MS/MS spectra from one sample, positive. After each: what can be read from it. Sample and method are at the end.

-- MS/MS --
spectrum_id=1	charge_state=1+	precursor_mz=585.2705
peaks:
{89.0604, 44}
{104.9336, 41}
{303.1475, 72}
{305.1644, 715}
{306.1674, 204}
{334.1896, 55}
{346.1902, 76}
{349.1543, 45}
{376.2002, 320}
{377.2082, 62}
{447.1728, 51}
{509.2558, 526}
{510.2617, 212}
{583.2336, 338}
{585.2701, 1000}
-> Unassigned. Observed at 24.4 min.

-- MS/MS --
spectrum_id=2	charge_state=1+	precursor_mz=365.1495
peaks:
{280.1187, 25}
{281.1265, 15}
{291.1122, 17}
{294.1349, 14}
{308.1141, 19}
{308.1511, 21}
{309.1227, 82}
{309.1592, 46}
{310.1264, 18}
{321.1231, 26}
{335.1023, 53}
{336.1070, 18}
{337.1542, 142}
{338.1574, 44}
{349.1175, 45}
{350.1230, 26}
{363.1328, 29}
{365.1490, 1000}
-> Likely formula C21H20N2O4 ([M+H]+, ion C21H21N2O4+). Observed at 24.4 min.
Peaks:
  m/z 291.1122 C18H15N2O2+ loss of C3H6O2
  m/z 308.1141 C18H16N2O3+•
  m/z 308.1511 C19H20N2O2+•
  m/z 309.1227 C18H17N2O3+ loss of C3H4O
  m/z 309.1592 C19H21N2O2+ loss of C2O2
  m/z 321.1231 C19H17N2O3+ loss of C2H4O
  m/z 335.1023 C19H15N2O4+ loss of C2H6
  m/z 337.1542 C20H21N2O3+ loss of CO
  m/z 349.1175 C20H17N2O4+ loss of CH4
  m/z 365.1490 precursor

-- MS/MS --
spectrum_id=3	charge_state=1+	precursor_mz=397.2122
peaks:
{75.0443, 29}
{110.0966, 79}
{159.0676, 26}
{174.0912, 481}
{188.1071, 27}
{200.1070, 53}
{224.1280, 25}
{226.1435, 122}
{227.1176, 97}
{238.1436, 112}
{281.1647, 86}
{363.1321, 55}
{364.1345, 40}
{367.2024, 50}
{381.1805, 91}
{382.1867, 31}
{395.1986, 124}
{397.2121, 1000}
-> Likely formula C23H28N2O4 ([M+H]+, ion C23H29N2O4+). Observed at 24.4 min.
Chance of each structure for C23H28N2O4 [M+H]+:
  Paynantheine, C=CC1CN2CCc3c([nH]c4cccc(OC)c34)C2CC1C(=COC)C(=O)OC (46%)
  other (54%)
Peaks:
  m/z 75.0443 C3H7O2+
  m/z 110.0966 C7H12N+
  m/z 174.0912 C11H12NO+
  m/z 188.1071 C12H14NO+
  m/z 200.1070 C13H14NO+
  m/z 224.1280 C12H18NO3+
  m/z 226.1435 C12H20NO3+
  m/z 227.1176 C14H15N2O+
  m/z 238.1436 C13H20NO3+
  m/z 281.1647 C18H21N2O+
  m/z 367.2024 C22H27N2O3+ loss of CH2O
  m/z 381.1805 C22H25N2O4+ loss of CH4
  m/z 397.2121 precursor

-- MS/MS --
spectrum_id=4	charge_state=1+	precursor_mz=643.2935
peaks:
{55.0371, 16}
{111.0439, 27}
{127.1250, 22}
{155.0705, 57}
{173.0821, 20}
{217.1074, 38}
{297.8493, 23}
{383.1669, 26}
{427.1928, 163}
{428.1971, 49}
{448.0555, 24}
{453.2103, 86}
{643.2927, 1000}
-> Likely formula C29H48O14 ([M+Na]+, ion C29H48NaO14+). This ion alone may not settle the call. Observed at 24.4 min.
Peaks:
  m/z 111.0439 C6H7O2+
  m/z 155.0705 C8H11O3+
  m/z 217.1074 C10H17O5+
  m/z 383.1669 C17H28NaO8+
  m/z 427.1928 C19H32NaO9+
  m/z 643.2927 precursor

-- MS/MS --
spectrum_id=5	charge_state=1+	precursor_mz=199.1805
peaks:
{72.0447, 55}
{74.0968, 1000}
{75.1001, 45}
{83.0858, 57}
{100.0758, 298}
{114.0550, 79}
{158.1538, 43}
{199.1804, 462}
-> Likely formula C11H22N2O ([M+H]+, ion C11H23N2O+). Class: Organic carbonic acids and derivatives. Observed at 24.4 min.
Chance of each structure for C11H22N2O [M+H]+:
  3-cyclohexyl-1,1-diethylurea, CCN(CC)C(=O)NC1CCCCC1 (20%)
  other (80%)
Peaks:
  m/z 72.0447 C3H6NO+
  m/z 74.0968 C4H12N+
  m/z 83.0858 C6H11+
  m/z 100.0758 C5H10NO+ loss of C6H13N
  m/z 158.1538 C9H20NO+ loss of C2H3N
  m/z 199.1804 precursor

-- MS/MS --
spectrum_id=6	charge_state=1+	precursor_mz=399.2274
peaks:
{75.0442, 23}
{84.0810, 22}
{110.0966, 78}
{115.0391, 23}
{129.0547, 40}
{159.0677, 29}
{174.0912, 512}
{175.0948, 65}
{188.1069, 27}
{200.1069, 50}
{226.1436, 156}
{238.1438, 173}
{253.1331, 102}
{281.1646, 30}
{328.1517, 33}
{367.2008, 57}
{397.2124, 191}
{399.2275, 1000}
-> Tentative: Mitragynine (C23H30N2O4, [M+H]+), CCC1CN2CCc3c([nH]c4cccc(OC)c34)C2CC1C(=COC)C(=O)OC, or a close isomer. (Corynanthean-type alkaloids). Observed at 24.5 min.
Peaks:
  m/z 110.0966 C7H12N+
  m/z 129.0547 C6H9O3+
  m/z 174.0912 C11H12NO+
  m/z 200.1069 C13H14NO+
  m/z 226.1436 C12H20NO3+
  m/z 238.1438 C13H20NO3+
  m/z 367.2008 C22H27N2O3+ loss of CH4O
  m/z 399.2275 precursor

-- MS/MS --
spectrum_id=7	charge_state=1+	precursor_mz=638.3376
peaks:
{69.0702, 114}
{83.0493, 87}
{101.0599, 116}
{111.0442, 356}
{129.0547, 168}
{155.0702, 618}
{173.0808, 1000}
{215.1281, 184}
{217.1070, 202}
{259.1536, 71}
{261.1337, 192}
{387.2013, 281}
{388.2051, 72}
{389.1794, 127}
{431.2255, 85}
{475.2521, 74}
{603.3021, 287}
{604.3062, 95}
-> Likely formula C29H48O14 ([M+NH4]+, ion C29H52NO14+). Class: Carboxylic acids and derivatives. Observed at 24.5 min.
Peaks:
  m/z 69.0702 C5H9+
  m/z 83.0493 C5H7O+
  m/z 101.0599 C5H9O2+
  m/z 111.0442 C6H7O2+
  m/z 129.0547 C6H9O3+
  m/z 155.0702 C8H11O3+
  m/z 173.0808 C8H13O4+
  m/z 215.1281 C11H19O4+
  m/z 217.1070 C10H17O5+
  m/z 259.1536 C13H23O5+
  m/z 261.1337 C12H21O6+
  m/z 387.2013 C19H31O8+
  m/z 389.1794 C18H29O9+
  m/z 431.2255 C21H35O9+
  m/z 475.2521 C23H39O10+
  m/z 603.3021 C29H47O13+ loss of H2O + NH3

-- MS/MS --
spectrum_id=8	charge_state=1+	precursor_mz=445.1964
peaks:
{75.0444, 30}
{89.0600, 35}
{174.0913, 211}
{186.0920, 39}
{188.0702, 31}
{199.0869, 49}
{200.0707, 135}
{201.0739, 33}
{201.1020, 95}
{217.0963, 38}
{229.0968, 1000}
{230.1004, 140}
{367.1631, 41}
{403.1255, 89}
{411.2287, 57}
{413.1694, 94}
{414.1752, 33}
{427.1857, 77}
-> Likely formula C23H28N2O7 ([M+H]+, ion C23H29N2O7+). Observed at 24.5 min.
Peaks:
  m/z 174.0913 C11H12NO+
  m/z 199.0869 C12H11N2O+
  m/z 200.0707 C12H10NO2+
  m/z 201.1020 C12H13N2O+
  m/z 229.0968 C13H13N2O2+
  m/z 413.1694 C22H25N2O6+ loss of CH4O
  m/z 427.1857 C23H27N2O6+ loss of H2O

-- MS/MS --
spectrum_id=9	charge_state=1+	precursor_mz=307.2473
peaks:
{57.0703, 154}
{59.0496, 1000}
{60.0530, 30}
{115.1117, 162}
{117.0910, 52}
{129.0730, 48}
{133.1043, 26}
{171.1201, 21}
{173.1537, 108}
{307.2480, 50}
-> Likely formula C16H34O5 ([M+H]+, ion C16H35O5+). Class: Organooxygen compounds. Observed at 24.5 min.
Chance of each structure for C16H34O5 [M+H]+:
  CCCCOCC(C)OCC(C)OCC(C)OCC(C)O (30%)
  3-[3-[3-(3-butoxypropoxy)propoxy]propoxy]propan-1-ol, CCCCOCCCOCCCOCCCOCCCO (24%)
  2-[2-[2-(2-butoxypropoxy)propoxy]propoxy]propan-1-ol, CCCCOC(C)COC(C)COC(C)COC(C)CO (5%)
  other (41%)
Peaks:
  m/z 57.0703 C4H9+
  m/z 59.0496 C3H7O+
  m/z 115.1117 C7H15O+
  m/z 117.0910 C6H13O2+
  m/z 173.1537 C10H21O2+
  m/z 307.2480 precursor

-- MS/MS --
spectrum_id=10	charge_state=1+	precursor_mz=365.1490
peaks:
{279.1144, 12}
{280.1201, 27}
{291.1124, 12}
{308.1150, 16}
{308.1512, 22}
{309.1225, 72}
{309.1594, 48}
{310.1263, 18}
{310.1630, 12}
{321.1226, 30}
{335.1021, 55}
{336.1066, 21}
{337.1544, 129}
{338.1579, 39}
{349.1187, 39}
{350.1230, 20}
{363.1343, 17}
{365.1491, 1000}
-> Likely formula C21H20N2O4 ([M+H]+, ion C21H21N2O4+). Observed at 24.5 min.
Peaks:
  m/z 279.1144 C17H15N2O2+ loss of C4H6O2
  m/z 280.1201 C17H16N2O2+•
  m/z 291.1124 C18H15N2O2+ loss of C3H6O2
  m/z 308.1150 C18H16N2O3+•
  m/z 308.1512 C19H20N2O2+•
  m/z 309.1225 C18H17N2O3+ loss of C3H4O
  m/z 309.1594 C19H21N2O2+ loss of C2O2
  m/z 321.1226 C19H17N2O3+ loss of C2H4O
  m/z 335.1021 C19H15N2O4+ loss of C2H6
  m/z 337.1544 C20H21N2O3+ loss of CO
  m/z 349.1187 C20H17N2O4+ loss of CH4
  m/z 365.1491 precursor

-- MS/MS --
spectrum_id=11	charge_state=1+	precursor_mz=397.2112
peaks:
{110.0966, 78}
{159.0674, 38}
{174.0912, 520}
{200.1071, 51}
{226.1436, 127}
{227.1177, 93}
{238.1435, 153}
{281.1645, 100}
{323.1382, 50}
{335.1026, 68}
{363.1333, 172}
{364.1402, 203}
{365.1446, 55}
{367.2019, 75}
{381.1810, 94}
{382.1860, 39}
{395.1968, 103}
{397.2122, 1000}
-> Likely formula C23H28N2O4 ([M+H]+, ion C23H29N2O4+). Observed at 24.5 min.
Chance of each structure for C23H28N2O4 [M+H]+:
  Paynantheine, C=CC1CN2CCc3c([nH]c4cccc(OC)c34)C2CC1C(=COC)C(=O)OC (45%)
  other (55%)
Peaks:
  m/z 110.0966 C7H12N+
  m/z 174.0912 C11H12NO+
  m/z 200.1071 C13H14NO+
  m/z 226.1436 C12H20NO3+
  m/z 227.1177 C14H15N2O+
  m/z 238.1435 C13H20NO3+
  m/z 281.1645 C18H21N2O+
  m/z 323.1382 C19H19N2O3+ loss of C4H10O
  m/z 367.2019 C22H27N2O3+ loss of CH2O
  m/z 381.1810 C22H25N2O4+ loss of CH4
  m/z 397.2122 precursor

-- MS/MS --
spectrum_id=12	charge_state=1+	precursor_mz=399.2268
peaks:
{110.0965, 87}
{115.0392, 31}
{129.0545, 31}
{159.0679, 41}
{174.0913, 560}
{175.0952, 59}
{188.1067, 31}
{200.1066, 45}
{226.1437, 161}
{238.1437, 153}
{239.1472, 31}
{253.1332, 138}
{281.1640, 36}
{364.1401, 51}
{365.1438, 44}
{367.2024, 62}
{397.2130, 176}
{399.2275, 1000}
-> C23H30N2O4, [M+H]+: Mitragynine or an isomer (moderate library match). CCC1CN2CCc3c([nH]c4cccc(OC)c34)C2CC1C(=COC)C(=O)OC. Belongs to Corynanthean-type alkaloids. Observed at 24.5 min.
Peaks:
  m/z 110.0965 C7H12N+
  m/z 129.0545 C6H9O3+
  m/z 174.0913 C11H12NO+
  m/z 200.1066 C13H14NO+
  m/z 226.1437 C12H20NO3+
  m/z 238.1437 C13H20NO3+
  m/z 367.2024 C22H27N2O3+ loss of CH4O
  m/z 399.2275 precursor

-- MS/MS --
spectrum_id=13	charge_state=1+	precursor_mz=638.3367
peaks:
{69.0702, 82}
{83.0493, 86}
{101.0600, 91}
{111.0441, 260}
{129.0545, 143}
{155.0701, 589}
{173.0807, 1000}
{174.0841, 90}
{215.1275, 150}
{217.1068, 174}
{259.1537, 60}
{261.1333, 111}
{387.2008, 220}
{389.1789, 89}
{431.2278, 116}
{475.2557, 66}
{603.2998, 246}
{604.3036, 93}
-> Likely formula C29H48O14 ([M+NH4]+, ion C29H52NO14+). Class: Carboxylic acids and derivatives. Observed at 24.5 min.
Peaks:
  m/z 69.0702 C5H9+
  m/z 83.0493 C5H7O+
  m/z 101.0600 C5H9O2+
  m/z 111.0441 C6H7O2+
  m/z 129.0545 C6H9O3+
  m/z 155.0701 C8H11O3+
  m/z 173.0807 C8H13O4+
  m/z 215.1275 C11H19O4+
  m/z 217.1068 C10H17O5+
  m/z 259.1537 C13H23O5+
  m/z 261.1333 C12H21O6+
  m/z 387.2008 C19H31O8+
  m/z 389.1789 C18H29O9+
  m/z 431.2278 C21H35O9+
  m/z 475.2557 C23H39O10+
  m/z 603.2998 C29H47O13+ loss of H2O + NH3

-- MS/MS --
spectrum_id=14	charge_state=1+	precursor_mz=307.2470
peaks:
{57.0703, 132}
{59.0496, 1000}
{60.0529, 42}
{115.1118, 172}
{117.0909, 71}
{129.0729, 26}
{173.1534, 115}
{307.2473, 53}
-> Likely formula C16H34O5 ([M+H]+, ion C16H35O5+). Class: Organooxygen compounds. Observed at 24.5 min.
Chance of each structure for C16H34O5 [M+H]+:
  CCCCOCC(C)OCC(C)OCC(C)OCC(C)O (30%)
  3-[3-[3-(3-butoxypropoxy)propoxy]propoxy]propan-1-ol, CCCCOCCCOCCCOCCCOCCCO (24%)
  2-[2-[2-(2-butoxypropoxy)propoxy]propoxy]propan-1-ol, CCCCOC(C)COC(C)COC(C)COC(C)CO (5%)
  other (41%)
Peaks:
  m/z 57.0703 C4H9+
  m/z 59.0496 C3H7O+
  m/z 115.1118 C7H15O+
  m/z 117.0909 C6H13O2+
  m/z 173.1534 C10H21O2+
  m/z 307.2473 precursor

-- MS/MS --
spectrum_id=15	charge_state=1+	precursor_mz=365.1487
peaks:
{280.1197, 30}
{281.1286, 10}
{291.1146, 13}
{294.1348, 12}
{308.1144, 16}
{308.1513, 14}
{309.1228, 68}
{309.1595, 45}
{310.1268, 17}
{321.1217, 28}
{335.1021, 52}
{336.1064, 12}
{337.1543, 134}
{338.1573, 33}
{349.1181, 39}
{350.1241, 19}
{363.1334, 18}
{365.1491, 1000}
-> Likely formula C21H20N2O4 ([M+H]+, ion C21H21N2O4+). Observed at 24.6 min.
Peaks:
  m/z 280.1197 C17H16N2O2+•
  m/z 281.1286 C17H17N2O2+ loss of C4H4O2
  m/z 291.1146 C18H15N2O2+ loss of C3H6O2
  m/z 308.1144 C18H16N2O3+•
  m/z 308.1513 C19H20N2O2+•
  m/z 309.1228 C18H17N2O3+ loss of C3H4O
  m/z 309.1595 C19H21N2O2+ loss of C2O2
  m/z 321.1217 C19H17N2O3+ loss of C2H4O
  m/z 335.1021 C19H15N2O4+ loss of C2H6
  m/z 337.1543 C20H21N2O3+ loss of CO
  m/z 349.1181 C20H17N2O4+ loss of CH4
  m/z 365.1491 precursor

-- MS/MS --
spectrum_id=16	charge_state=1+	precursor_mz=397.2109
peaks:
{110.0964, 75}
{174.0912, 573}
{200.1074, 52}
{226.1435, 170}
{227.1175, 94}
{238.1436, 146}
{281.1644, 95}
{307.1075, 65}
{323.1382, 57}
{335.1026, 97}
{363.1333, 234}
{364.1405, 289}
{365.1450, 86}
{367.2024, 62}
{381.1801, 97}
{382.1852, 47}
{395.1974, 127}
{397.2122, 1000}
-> Likely formula C23H28N2O4 ([M+H]+, ion C23H29N2O4+). Observed at 24.6 min.
Chance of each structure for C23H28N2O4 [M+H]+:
  Paynantheine, C=CC1CN2CCc3c([nH]c4cccc(OC)c34)C2CC1C(=COC)C(=O)OC (44%)
  other (56%)
Peaks:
  m/z 110.0964 C7H12N+
  m/z 174.0912 C11H12NO+
  m/z 200.1074 C13H14NO+
  m/z 226.1435 C12H20NO3+
  m/z 227.1175 C14H15N2O+
  m/z 238.1436 C13H20NO3+
  m/z 281.1644 C18H21N2O+
  m/z 323.1382 C19H19N2O3+ loss of C4H10O
  m/z 367.2024 C22H27N2O3+ loss of CH2O
  m/z 381.1801 C22H25N2O4+ loss of CH4
  m/z 397.2122 precursor

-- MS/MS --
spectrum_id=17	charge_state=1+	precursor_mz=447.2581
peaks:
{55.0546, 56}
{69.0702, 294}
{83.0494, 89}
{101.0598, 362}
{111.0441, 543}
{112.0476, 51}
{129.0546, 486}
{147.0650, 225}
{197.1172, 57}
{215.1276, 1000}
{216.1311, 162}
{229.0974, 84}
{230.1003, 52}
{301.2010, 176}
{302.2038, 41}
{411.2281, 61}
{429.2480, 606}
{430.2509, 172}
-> Likely formula C22H38O9 ([M+H]+, ion C22H39O9+). Class: Carboxylic acids and derivatives. Observed at 24.6 min.
Peaks:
  m/z 55.0546 C4H7+
  m/z 69.0702 C5H9+
  m/z 83.0494 C5H7O+
  m/z 101.0598 C5H9O2+
  m/z 111.0441 C6H7O2+
  m/z 129.0546 C6H9O3+
  m/z 147.0650 C6H11O4+
  m/z 197.1172 C11H17O3+
  m/z 215.1276 C11H19O4+
  m/z 301.2010 C16H29O5+
  m/z 429.2480 C22H37O8+ loss of H2O

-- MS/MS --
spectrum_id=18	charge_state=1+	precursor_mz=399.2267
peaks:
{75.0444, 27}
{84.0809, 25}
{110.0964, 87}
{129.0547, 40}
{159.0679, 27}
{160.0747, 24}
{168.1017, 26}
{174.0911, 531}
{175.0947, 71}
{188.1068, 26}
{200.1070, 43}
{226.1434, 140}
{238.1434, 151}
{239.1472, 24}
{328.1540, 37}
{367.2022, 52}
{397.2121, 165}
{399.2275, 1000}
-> Level 3: C23H30N2O4 | [M+H]+ | Mitragynine or isomer | CCC1CN2CCc3c([nH]c4cccc(OC)c34)C2CC1C(=COC)C(=O)OC. Belongs to Alkaloids and derivatives > Corynanthean-type alkaloids. Observed at 24.6 min.
Peaks:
  m/z 84.0809 C5H10N+
  m/z 110.0964 C7H12N+
  m/z 129.0547 C6H9O3+
  m/z 168.1017 C9H14NO2+
  m/z 174.0911 C11H12NO+
  m/z 188.1068 C12H14NO+
  m/z 200.1070 C13H14NO+
  m/z 226.1434 C12H20NO3+
  m/z 238.1434 C13H20NO3+
  m/z 328.1540 C19H22NO4+ loss of C4H9N
  m/z 367.2022 C22H27N2O3+ loss of CH4O
  m/z 399.2275 precursor

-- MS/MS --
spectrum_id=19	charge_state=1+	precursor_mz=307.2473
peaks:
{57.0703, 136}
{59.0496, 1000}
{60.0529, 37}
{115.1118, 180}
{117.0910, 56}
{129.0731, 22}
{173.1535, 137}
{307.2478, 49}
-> Likely formula C16H34O5 ([M+H]+, ion C16H35O5+). Class: Organooxygen compounds. Observed at 24.6 min.
Chance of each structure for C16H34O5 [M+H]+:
  CCCCOCC(C)OCC(C)OCC(C)OCC(C)O (30%)
  3-[3-[3-(3-butoxypropoxy)propoxy]propoxy]propan-1-ol, CCCCOCCCOCCCOCCCOCCCO (24%)
  2-[2-[2-(2-butoxypropoxy)propoxy]propoxy]propan-1-ol, CCCCOC(C)COC(C)COC(C)COC(C)CO (5%)
  other (41%)
Peaks:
  m/z 57.0703 C4H9+
  m/z 59.0496 C3H7O+
  m/z 115.1118 C7H15O+
  m/z 117.0910 C6H13O2+
  m/z 173.1535 C10H21O2+
  m/z 307.2478 precursor

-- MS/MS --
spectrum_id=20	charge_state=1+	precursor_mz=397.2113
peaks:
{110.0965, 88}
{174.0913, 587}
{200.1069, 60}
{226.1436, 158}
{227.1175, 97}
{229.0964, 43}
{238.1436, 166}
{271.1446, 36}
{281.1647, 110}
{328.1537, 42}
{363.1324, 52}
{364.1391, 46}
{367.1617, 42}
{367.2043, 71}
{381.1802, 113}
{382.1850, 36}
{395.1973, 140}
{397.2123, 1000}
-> Likely formula C23H28N2O4 ([M+H]+, ion C23H29N2O4+). Observed at 24.6 min.
Chance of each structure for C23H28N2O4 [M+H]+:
  Paynantheine, C=CC1CN2CCc3c([nH]c4cccc(OC)c34)C2CC1C(=COC)C(=O)OC (46%)
  other (54%)
Peaks:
  m/z 110.0965 C7H12N+
  m/z 174.0913 C11H12NO+
  m/z 200.1069 C13H14NO+
  m/z 226.1436 C12H20NO3+
  m/z 227.1175 C14H15N2O+
  m/z 229.0964 C13H13N2O2+
  m/z 238.1436 C13H20NO3+
  m/z 271.1446 C16H19N2O2+
  m/z 281.1647 C18H21N2O+
  m/z 328.1537 C19H22NO4+ loss of C4H7N
  m/z 381.1802 C22H25N2O4+ loss of CH4
  m/z 397.2123 precursor

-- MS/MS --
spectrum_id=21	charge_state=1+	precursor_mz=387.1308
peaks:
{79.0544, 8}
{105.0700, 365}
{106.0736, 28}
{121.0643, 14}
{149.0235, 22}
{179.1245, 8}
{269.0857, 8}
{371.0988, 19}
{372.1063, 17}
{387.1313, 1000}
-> Likely formula C21H20N2O4 ([M+Na]+, ion C21H20N2NaO4+). This ion alone may not settle the call. Observed at 24.6 min.
Peaks:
  m/z 105.0700 C8H9+
  m/z 149.0235 C8H5O3+
  m/z 371.0988 C20H16N2NaO4+ loss of CH4
  m/z 387.1313 precursor

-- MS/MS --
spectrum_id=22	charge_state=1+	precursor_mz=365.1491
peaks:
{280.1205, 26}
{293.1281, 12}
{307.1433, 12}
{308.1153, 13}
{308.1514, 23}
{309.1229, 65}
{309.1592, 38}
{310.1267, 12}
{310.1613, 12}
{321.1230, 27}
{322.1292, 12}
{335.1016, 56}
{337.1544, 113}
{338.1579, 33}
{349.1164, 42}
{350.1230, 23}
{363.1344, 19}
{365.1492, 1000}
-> Likely formula C21H20N2O4 ([M+H]+, ion C21H21N2O4+). Observed at 24.7 min.
Chance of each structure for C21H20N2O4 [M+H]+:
  Mitralactonal, CCC1CN2CCc3c([nH]c4cccc(OC)c34)C2=C2OC(=O)C(C=O)=C21 (13%)
  other (87%)
Peaks:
  m/z 280.1205 C17H16N2O2+•
  m/z 293.1281 C18H17N2O2+ loss of C3H4O2
  m/z 307.1433 C19H19N2O2+ loss of C2H2O2
  m/z 308.1153 C18H16N2O3+•
  m/z 308.1514 C19H20N2O2+•
  m/z 309.1229 C18H17N2O3+ loss of C3H4O
  m/z 309.1592 C19H21N2O2+ loss of C2O2
  m/z 321.1230 C19H17N2O3+ loss of C2H4O
  m/z 335.1016 C19H15N2O4+ loss of C2H6
  m/z 337.1544 C20H21N2O3+ loss of CO
  m/z 349.1164 C20H17N2O4+ loss of CH4
  m/z 365.1492 precursor

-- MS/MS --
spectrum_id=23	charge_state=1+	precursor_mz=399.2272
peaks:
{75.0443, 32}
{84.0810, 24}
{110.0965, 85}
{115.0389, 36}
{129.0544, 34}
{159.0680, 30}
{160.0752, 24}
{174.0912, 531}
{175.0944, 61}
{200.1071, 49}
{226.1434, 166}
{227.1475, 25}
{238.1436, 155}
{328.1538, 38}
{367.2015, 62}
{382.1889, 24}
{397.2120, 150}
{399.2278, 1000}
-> Tentative: Mitragynine (C23H30N2O4, [M+H]+), C(=COC)(C(=O)OC)C1CC2c3[nH]c4cccc(OC)c4c3CCN2CC1CC, or a close isomer. Belongs to Alkaloids and derivatives > Corynanthean-type alkaloids. Observed at 24.7 min.
Peaks:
  m/z 110.0965 C7H12N+
  m/z 129.0544 C6H9O3+
  m/z 174.0912 C11H12NO+
  m/z 200.1071 C13H14NO+
  m/z 226.1434 C12H20NO3+
  m/z 238.1436 C13H20NO3+
  m/z 328.1538 C19H22NO4+ loss of C4H9N
  m/z 367.2015 C22H27N2O3+ loss of CH4O
  m/z 399.2278 precursor

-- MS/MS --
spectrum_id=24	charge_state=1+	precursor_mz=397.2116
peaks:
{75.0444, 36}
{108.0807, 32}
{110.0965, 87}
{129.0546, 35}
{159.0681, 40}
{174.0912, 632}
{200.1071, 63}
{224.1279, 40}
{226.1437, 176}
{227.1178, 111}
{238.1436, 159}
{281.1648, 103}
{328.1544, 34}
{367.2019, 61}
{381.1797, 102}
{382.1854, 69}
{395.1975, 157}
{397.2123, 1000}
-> Likely formula C23H28N2O4 ([M+H]+, ion C23H29N2O4+). Observed at 24.7 min.
Chance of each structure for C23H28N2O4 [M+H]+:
  Paynantheine, C=CC1CN2CCc3c([nH]c4cccc(OC)c34)C2CC1C(=COC)C(=O)OC (46%)
  other (54%)
Peaks:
  m/z 75.0444 C3H7O2+
  m/z 108.0807 C7H10N+
  m/z 110.0965 C7H12N+
  m/z 129.0546 C6H9O3+
  m/z 174.0912 C11H12NO+
  m/z 200.1071 C13H14NO+
  m/z 224.1279 C12H18NO3+
  m/z 226.1437 C12H20NO3+
  m/z 227.1178 C14H15N2O+
  m/z 238.1436 C13H20NO3+
  m/z 281.1648 C18H21N2O+
  m/z 328.1544 C19H22NO4+ loss of C4H7N
  m/z 367.2019 C22H27N2O3+ loss of CH2O
  m/z 381.1797 C22H25N2O4+ loss of CH4
  m/z 397.2123 precursor

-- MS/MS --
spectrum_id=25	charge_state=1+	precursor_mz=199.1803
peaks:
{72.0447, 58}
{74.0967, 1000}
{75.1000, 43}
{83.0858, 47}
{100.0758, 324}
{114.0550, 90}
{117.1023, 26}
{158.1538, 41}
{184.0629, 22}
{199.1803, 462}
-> Likely formula C11H22N2O ([M+H]+, ion C11H23N2O+). Class: Organic carbonic acids and derivatives. Observed at 24.7 min.
Chance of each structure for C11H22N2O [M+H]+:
  3-cyclohexyl-1,1-diethylurea, CCN(CC)C(=O)NC1CCCCC1 (20%)
  other (80%)
Peaks:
  m/z 72.0447 C3H6NO+
  m/z 74.0967 C4H12N+
  m/z 83.0858 C6H11+
  m/z 100.0758 C5H10NO+ loss of C6H13N
  m/z 158.1538 C9H20NO+ loss of C2H3N
  m/z 199.1803 precursor

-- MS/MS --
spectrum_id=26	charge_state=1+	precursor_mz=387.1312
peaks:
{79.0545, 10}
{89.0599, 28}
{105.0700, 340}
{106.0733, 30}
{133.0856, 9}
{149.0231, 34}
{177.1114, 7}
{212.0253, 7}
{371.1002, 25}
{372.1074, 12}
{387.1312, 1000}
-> Likely formula C21H20N2O4 ([M+Na]+, ion C21H20N2NaO4+). This ion alone may not settle the call. Observed at 24.7 min.
Peaks:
  m/z 105.0700 C8H9+
  m/z 149.0231 C8H5O3+
  m/z 371.1002 C20H16N2NaO4+ loss of CH4
  m/z 387.1312 precursor

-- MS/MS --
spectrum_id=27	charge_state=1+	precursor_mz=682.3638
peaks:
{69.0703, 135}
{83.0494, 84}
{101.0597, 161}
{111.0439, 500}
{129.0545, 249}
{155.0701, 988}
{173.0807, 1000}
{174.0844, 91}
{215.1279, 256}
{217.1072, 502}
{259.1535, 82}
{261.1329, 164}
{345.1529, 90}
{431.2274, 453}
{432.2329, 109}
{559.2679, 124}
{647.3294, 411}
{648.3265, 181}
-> Likely formula C31H52O15 ([M+NH4]+, ion C31H56NO15+). Class: Carboxylic acids and derivatives. Observed at 24.7 min.
Peaks:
  m/z 69.0703 C5H9+
  m/z 83.0494 C5H7O+
  m/z 101.0597 C5H9O2+
  m/z 111.0439 C6H7O2+
  m/z 129.0545 C6H9O3+
  m/z 155.0701 C8H11O3+
  m/z 173.0807 C8H13O4+
  m/z 215.1279 C11H19O4+
  m/z 217.1072 C10H17O5+
  m/z 259.1535 C13H23O5+
  m/z 261.1329 C12H21O6+
  m/z 345.1529 C16H25O8+
  m/z 431.2274 C21H35O9+
  m/z 647.3294 C31H51O14+ loss of H2O + NH3
  m/z 648.3265 C30H50NO14+ loss of CH6O

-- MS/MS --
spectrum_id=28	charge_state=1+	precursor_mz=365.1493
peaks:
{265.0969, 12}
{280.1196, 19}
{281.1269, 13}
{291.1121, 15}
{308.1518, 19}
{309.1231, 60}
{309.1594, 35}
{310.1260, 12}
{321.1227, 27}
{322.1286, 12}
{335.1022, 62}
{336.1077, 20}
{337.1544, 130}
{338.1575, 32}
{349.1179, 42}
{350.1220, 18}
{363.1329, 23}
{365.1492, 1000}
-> Likely formula C21H20N2O4 ([M+H]+, ion C21H21N2O4+). Observed at 24.7 min.
Chance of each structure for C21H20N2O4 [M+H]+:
  Mitralactonal, CCC1CN2CCc3c([nH]c4cccc(OC)c34)C2=C2OC(=O)C(C=O)=C21 (13%)
  other (87%)
Peaks:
  m/z 265.0969 C16H13N2O2+
  m/z 280.1196 C17H16N2O2+•
  m/z 291.1121 C18H15N2O2+ loss of C3H6O2
  m/z 308.1518 C19H20N2O2+•
  m/z 309.1231 C18H17N2O3+ loss of C3H4O
  m/z 309.1594 C19H21N2O2+ loss of C2O2
  m/z 321.1227 C19H17N2O3+ loss of C2H4O
  m/z 335.1022 C19H15N2O4+ loss of C2H6
  m/z 337.1544 C20H21N2O3+ loss of CO
  m/z 349.1179 C20H17N2O4+ loss of CH4
  m/z 365.1492 precursor

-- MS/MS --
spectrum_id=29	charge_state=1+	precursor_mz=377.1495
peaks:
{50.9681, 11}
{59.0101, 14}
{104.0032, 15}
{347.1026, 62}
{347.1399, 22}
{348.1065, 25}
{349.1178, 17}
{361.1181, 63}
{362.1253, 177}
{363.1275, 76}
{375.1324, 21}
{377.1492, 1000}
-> Unknown. Observed at 24.7 min.

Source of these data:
Source: Mitragyna speciosa
Acquired on: Q Exactive Plus
Method: positive mode, Q Exactive Plus
Material: leaf
Strain: red vein
Project: Mitragyna speciosa alkaloid fraction from MeOH crude extract
Repository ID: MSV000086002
